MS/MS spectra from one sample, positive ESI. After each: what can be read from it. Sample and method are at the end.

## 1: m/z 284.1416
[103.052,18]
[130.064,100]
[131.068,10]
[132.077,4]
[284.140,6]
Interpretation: Putatively cyclo(L-Trp-L-Pro) (C16H17N3O2, [M+H]+): O=C1NC(Cc2c[nH]c3ccccc23)C(=O)N2CCCC12. RT 517 s.
Annotated peaks: m/z 130.064 C9H8N+ indolylmethyl (quinolinium) | m/z 132.077 C4H10N3O2+ (C12H8 lost) | m/z 284.140 precursor

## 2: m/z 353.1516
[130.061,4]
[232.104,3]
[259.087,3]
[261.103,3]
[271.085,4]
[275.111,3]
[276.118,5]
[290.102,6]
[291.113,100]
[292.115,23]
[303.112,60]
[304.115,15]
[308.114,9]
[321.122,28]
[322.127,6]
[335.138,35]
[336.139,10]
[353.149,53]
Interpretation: Likely formula C20H20N2O4 ([M+H]+, ion C20H21N2O4+). Confidence 0.96. RT 529 s.
Annotated peaks: m/z 291.113 C18H15N2O2+ (C2H6O2 lost) | m/z 303.112 C19H15N2O2+ (CH6O2 lost) | m/z 321.122 C19H17N2O3+ (CH4O lost) | m/z 335.138 C20H19N2O3+ (H2O lost) | m/z 353.149 precursor

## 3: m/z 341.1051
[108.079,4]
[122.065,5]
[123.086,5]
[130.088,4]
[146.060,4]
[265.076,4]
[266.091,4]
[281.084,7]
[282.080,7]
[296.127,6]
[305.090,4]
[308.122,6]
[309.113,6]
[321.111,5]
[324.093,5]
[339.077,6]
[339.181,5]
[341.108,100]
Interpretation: No confident match or formula. RT 551 s.

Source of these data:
Sample origin: Paracoccus homiensis
MS platform: micrOTOF-Q II
Run details: insecticidal activity class: C; method: C18 reverse phase, ESI positive, micrOTOF-Q II; material: bacterial culture extract; extract: ethyl acetate; medium: A1 liquid medium
Dataset: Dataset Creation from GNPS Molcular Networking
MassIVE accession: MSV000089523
